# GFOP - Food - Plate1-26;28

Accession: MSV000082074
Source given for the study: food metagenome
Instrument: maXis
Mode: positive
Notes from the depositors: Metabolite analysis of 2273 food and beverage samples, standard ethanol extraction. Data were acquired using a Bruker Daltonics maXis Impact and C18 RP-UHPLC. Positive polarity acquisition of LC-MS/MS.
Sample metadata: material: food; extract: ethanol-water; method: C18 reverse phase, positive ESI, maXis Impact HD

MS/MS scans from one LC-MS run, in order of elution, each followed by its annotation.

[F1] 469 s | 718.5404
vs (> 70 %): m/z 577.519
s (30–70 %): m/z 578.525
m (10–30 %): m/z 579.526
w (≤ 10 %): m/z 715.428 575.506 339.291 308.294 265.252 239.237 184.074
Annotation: Ion formula C39H77NO8P+; adduct and structure open. Likely class: Glycerophospholipids.
Peak formulas, by exact mass: 184.074 C5H15NO4P+ | 239.237 C16H31O+ | 265.252 C18H33O+ | 308.294 C20H38NO+ | 339.291 C21H39O3+ | 575.506 C37H67O4+ | 577.519 C37H69O4+

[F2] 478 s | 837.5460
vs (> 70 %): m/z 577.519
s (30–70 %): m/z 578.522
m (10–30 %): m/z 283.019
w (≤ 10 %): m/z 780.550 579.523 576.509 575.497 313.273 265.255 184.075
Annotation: Likely formula C43H81O13P ([M+H]+, ion C43H82O13P+). Likely class: Glycerophospholipids.
Peak formulas, by exact mass: 313.273 C19H37O3+ | 577.519 C37H69O4+

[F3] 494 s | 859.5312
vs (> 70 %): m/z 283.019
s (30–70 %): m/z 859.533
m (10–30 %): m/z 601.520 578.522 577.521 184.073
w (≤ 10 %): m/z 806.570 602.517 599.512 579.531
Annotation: Likely formula C43H81O13P ([M+Na]+, ion C43H81NaO13P+). Likely class: Glycerophospholipids.
Peak formulas, by exact mass: 184.073 C9H12O4+• | 283.019 C6H13NaO9P+ | 577.521 C37H69O4+ | 579.531 C35H72NaO4+ | 859.533 C43H81NaO13P+ (precursor)

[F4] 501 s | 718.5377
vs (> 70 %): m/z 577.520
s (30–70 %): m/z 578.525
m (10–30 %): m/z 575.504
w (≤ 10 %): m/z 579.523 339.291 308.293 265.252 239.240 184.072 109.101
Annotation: Ion formula C39H77NO8P+; adduct and structure open.
Peak formulas, by exact mass: 109.101 C8H13+ | 265.252 C18H33O+ | 339.291 C21H39O3+ | 575.504 C37H67O4+ | 577.520 C37H69O4+

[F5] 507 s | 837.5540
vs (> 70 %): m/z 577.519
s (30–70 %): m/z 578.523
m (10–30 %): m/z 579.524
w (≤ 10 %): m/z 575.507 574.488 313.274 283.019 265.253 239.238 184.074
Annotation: Likely formula C43H81O13P ([M+H]+, ion C43H82O13P+).
Peak formulas, by exact mass: 239.238 C16H31O+ | 265.253 C18H33O+ | 313.274 C19H37O3+ | 577.519 C37H69O4+

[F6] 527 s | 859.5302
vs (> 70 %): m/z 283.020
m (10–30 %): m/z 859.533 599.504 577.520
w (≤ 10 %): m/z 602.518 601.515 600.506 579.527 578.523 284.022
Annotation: Likely formula C43H81O13P ([M+Na]+, ion C43H81NaO13P+). Likely class: Glycerophospholipids.
Peak formulas, by exact mass: 283.020 C6H13NaO9P+ | 601.515 C37H70NaO4+ | 859.533 C43H81NaO13P+ (precursor)

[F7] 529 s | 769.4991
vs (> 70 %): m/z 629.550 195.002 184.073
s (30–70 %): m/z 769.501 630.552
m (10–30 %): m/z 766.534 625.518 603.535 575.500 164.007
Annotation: Not annotated.

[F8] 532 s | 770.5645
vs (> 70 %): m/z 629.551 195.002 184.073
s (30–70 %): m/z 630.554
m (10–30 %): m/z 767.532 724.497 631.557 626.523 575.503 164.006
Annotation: Unknown.

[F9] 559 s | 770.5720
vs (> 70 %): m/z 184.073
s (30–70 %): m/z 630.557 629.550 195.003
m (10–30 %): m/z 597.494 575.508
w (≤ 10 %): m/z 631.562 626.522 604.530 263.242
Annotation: Ion formula C43H81NO8P+; adduct and structure open.
Peak formulas, by exact mass: 184.073 C5H15NO4P+ | 575.508 C40H65NO+• | 604.530 C38H70NO4+ | 629.550 C41H73O4+ | 630.557 C37H77NO4P+

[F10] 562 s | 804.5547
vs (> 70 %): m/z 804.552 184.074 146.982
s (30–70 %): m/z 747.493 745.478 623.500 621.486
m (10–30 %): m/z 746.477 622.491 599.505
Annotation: Ion formula C44H80NNaO8P+; adduct and structure open.
Peak formulas, by exact mass: 146.982 C2H5NaO4P+ | 745.478 C41H71NaO8P+ | 746.477 C40H70NNaO8P+ | 747.493 C41H73NaO8P+ | 804.552 C44H80NNaO8P+ (precursor)

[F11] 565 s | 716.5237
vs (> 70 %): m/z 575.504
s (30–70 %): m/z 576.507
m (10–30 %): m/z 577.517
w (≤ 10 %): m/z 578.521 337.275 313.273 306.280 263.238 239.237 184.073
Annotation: Ion formula C39H75NO8P+; adduct and structure open. Likely class: Glycerophospholipids.
Peak formulas, by exact mass: 184.073 C5H15NO4P+ | 239.237 C16H31O+ | 263.238 C18H31O+ | 306.280 C20H36NO+ | 575.504 C37H67O4+

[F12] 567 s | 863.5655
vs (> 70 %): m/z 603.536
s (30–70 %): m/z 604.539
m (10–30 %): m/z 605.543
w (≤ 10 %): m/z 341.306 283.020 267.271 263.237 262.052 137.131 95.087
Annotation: Likely formula C45H83O13P ([M+H]+, ion C45H84O13P+). Likely class: Glycerophospholipids.
Peak formulas, by exact mass: 263.237 C18H31O+ | 603.536 C39H71O4+

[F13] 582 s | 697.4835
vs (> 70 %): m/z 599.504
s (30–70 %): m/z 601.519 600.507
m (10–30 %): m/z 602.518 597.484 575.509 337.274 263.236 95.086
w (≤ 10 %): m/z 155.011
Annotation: Likely formula C39H69O8P ([M+H]+, ion C39H70O8P+). Likely class: Glycerophospholipids.
Peak formulas, by exact mass: 95.086 C7H11+ | 155.011 C3H8O5P+ | 337.274 C21H37O3+ | 599.504 C39H67O4+ | 601.519 C39H69O4+

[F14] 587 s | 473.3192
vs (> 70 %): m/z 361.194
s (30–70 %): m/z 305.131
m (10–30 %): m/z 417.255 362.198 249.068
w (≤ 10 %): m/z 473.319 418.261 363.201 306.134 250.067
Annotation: Likely formula C29H45O3P ([M+H]+, ion C29H46O3P+). Likely class: Benzene and substituted derivatives.
Peak formulas, by exact mass: 249.068 C13H14O3P+ | 305.131 C17H22O3P+ | 361.194 C21H30O3P+ | 417.255 C25H38O3P+ | 473.319 C29H46O3P+ (precursor)
Candidates for C29H45O3P [M+H]+, with the chance of each: 0.25 CC(C)(C)c1ccc(OP(C)(=O)Oc2ccc(C(C)(C)C)cc2C(C)(C)C)c(C(C)(C)C)c1 | 0.14 bis(2,4-ditert-butylphenyl) methyl phosphite, COP(Oc1ccc(C(C)(C)C)cc1C(C)(C)C)Oc1ccc(C(C)(C)C)cc1C(C)(C)C | 0.11 Cc1cc(C(C)(C)C)c(OP(O)Oc2ccc(C(C)(C)C)cc2C(C)(C)C)c(C(C)(C)C)c1 | 0.50 not listed

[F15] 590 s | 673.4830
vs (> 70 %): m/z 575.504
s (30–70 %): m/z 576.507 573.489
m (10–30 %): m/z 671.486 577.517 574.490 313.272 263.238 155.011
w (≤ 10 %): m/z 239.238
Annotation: Not annotated.

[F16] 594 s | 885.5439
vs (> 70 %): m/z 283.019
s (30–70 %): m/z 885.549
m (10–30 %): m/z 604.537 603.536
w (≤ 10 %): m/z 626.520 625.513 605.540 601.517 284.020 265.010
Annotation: Likely formula C45H83O13P ([M+Na]+, ion C45H83NaO13P+). Likely class: Glycerophospholipids.
Peak formulas, by exact mass: 283.019 C6H13NaO9P+ | 603.536 C39H71O4+ | 885.549 C45H83NaO13P+ (precursor)

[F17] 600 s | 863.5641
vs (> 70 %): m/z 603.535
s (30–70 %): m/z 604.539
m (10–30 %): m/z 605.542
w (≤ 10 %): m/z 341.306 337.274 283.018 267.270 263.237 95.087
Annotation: Likely formula C45H83O13P ([M+H]+, ion C45H84O13P+). Likely class: Glycerophospholipids.
Peak formulas, by exact mass: 263.237 C18H31O+ | 341.306 C21H41O3+ | 603.535 C39H71O4+

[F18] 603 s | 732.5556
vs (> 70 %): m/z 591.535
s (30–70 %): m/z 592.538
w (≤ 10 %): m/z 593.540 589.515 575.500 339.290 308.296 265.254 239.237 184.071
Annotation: Ion formula C40H79NO8P+; adduct and structure open. Likely class: Glycerophospholipids.
Peak formulas, by exact mass: 265.254 C18H33O+ | 591.535 C38H71O4+

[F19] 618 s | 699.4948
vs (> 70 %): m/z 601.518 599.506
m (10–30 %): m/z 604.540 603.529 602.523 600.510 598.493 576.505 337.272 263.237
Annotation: Lipid PA 36:3 (C39H71O8P, [M+H]+); chains and positions are not fixed.
Peak formulas, by exact mass: 263.237 C18H31O+ | 599.506 C39H67O4+ | 601.518 C39H69O4+

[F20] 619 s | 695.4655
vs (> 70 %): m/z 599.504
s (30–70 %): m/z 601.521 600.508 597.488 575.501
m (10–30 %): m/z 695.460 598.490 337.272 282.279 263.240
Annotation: Likely formula C37H69O8P ([M+Na]+, ion C37H69NaO8P+). Likely class: Glycerophospholipids.
Peak formulas, by exact mass: 337.272 C19H38NaO3+ | 575.501 C35H68NaO4+ | 597.488 C37H66NaO4+ | 599.504 C37H68NaO4+ | 695.460 C37H69NaO8P+ (precursor)

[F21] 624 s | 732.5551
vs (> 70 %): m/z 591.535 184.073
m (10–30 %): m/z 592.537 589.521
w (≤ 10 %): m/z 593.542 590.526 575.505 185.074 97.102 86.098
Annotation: Ion formula C40H79NO8P+; adduct and structure open.
Peak formulas, by exact mass: 184.073 C5H15NO4P+ | 575.505 C37H67O4+ | 589.521 C38H69O4+ | 591.535 C38H71O4+

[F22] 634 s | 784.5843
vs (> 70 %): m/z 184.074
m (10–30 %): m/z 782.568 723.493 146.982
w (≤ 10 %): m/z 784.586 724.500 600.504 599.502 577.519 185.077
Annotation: Likely formula C44H82NO8P ([M+H]+, ion C44H83NO8P+). Likely class: Glycerophospholipids.
Peak formulas, by exact mass: 184.074 C5H15NO4P+ | 577.519 C37H69O4+ | 599.502 C39H67O4+ | 784.586 C44H83NO8P+ (precursor)

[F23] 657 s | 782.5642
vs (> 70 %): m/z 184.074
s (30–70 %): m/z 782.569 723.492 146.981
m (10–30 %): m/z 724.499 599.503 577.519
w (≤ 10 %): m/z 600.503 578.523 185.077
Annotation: Ion formula C42H82NNaO8P+; adduct and structure open. Likely class: Glycerophospholipids.
Peak formulas, by exact mass: 146.981 C2H5NaO4P+ | 723.492 C39H73NaO8P+ | 782.569 C42H82NNaO8P+ (precursor)

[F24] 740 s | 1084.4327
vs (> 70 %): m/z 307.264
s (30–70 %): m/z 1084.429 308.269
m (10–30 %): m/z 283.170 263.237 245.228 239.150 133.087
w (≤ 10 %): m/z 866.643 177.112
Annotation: No annotation.

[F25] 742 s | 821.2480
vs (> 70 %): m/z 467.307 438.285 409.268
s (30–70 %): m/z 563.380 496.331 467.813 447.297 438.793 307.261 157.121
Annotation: Unknown.

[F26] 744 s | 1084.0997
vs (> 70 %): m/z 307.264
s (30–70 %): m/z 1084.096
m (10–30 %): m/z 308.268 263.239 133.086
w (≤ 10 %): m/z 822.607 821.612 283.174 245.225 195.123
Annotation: Unknown.

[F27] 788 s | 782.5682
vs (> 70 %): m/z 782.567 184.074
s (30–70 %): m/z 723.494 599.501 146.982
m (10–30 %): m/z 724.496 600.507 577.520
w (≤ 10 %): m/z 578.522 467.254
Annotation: Ion formula C42H82NNaO8P+; adduct and structure open. Likely class: Glycerophospholipids.
Peak formulas, by exact mass: 146.982 C2H5NaO4P+ | 467.254 C23H41NaO6P+ | 599.501 C37H68NaO4+ | 723.494 C39H73NaO8P+ | 782.567 C42H82NNaO8P+ (precursor)

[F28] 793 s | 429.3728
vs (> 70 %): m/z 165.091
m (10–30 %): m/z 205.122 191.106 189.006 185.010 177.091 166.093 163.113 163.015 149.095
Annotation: Ion formula C29H49O2+; adduct and structure open.
Peak formulas, by exact mass: 149.095 C10H13O+ | 163.113 C11H15O+ | 165.091 C10H13O2+ | 177.091 C11H13O2+ | 205.122 C13H17O2+
